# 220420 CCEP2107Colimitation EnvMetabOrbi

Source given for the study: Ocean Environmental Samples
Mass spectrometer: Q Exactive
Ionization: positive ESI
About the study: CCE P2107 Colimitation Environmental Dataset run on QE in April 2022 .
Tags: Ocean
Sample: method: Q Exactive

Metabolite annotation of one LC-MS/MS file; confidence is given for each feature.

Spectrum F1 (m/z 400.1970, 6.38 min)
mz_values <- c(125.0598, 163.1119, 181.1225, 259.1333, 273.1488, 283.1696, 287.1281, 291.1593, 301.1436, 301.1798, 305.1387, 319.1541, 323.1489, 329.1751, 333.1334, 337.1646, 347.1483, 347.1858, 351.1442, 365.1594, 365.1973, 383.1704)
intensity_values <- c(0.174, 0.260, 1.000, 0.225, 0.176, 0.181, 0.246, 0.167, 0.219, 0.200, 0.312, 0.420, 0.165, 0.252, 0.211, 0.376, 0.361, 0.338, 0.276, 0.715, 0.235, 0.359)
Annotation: Ion C19H30NO8+, likely [M+NH4]+ of C19H26O8; structure open. (p = 0.99).
Peak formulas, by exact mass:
383.1704 = C19H27O8+ (loss of NH3)
365.1594 = C19H25O7+ (loss of H2O + NH3)
351.1442 = C18H23O7+ (loss of CH7NO)
347.1483 = C19H23O6+ (loss of 2 H2O + NH3)
337.1646 = C18H25O6+ (loss of CH5NO2)
333.1334 = C18H21O6+ (loss of CH9NO2)
323.1489 = C17H23O6+ (loss of C2H7NO2)
319.1541 = C18H23O5+ (loss of CH7NO3)
305.1387 = C17H21O5+ (loss of C2H9NO3)
301.1436 = C18H21O4+ (loss of CH9NO4)
291.1593 = C17H23O4+
287.1281 = C17H19O4+
273.1488 = C17H21O3+
259.1333 = C16H19O3+
181.1225 = C11H17O2+
163.1119 = C11H15O+
125.0598 = C7H9O2+

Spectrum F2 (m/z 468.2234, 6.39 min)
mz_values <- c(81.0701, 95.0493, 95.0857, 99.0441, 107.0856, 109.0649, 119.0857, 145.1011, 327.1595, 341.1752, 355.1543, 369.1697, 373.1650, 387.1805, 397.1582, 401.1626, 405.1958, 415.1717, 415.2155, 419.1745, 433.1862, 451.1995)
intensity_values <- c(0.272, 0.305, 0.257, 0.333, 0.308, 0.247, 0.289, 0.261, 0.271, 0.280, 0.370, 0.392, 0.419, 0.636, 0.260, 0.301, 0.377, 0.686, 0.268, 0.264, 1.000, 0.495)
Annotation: Ion C23H34NO9+, likely [M+NH4]+ of C23H30O9; structure open. (p = 0.95).
Peak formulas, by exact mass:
433.1862 = C23H29O8+ (loss of H2O + NH3)
387.1805 = C22H27O6+ (loss of CH7NO3)
373.1650 = C21H25O6+ (loss of C2H9NO3)
369.1697 = C22H25O5+ (loss of CH9NO4)
355.1543 = C21H23O5+
341.1752 = C21H25O4+
327.1595 = C20H23O4+
119.0857 = C9H11+
109.0649 = C7H9O+
107.0856 = C8H11+
99.0441 = C5H7O2+
95.0857 = C7H11+
95.0493 = C6H7O+
81.0701 = C6H9+

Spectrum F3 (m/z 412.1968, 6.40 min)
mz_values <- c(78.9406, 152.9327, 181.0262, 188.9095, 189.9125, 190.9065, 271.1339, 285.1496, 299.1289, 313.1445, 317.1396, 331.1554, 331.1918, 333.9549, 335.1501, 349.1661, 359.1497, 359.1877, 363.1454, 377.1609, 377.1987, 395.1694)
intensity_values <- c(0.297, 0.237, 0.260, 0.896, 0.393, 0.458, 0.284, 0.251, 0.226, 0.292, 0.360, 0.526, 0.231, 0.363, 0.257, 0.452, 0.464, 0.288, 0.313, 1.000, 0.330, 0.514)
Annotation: Ion C20H30NO8+, likely [M+NH4]+ of C20H26O8; structure open. (p = 1.00).
Peak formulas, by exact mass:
395.1694 = C20H27O8+ (loss of NH3)
377.1609 = C20H25O7+ (loss of H2O + NH3)
359.1497 = C20H23O6+ (loss of 2 H2O + NH3)
335.1501 = C18H23O6+ (loss of C2H7NO2)
317.1396 = C18H21O5+ (loss of C2H9NO3)
313.1445 = C19H21O4+ (loss of CH9NO4)
299.1289 = C18H19O4+
285.1496 = C18H21O3+
271.1339 = C17H19O3+
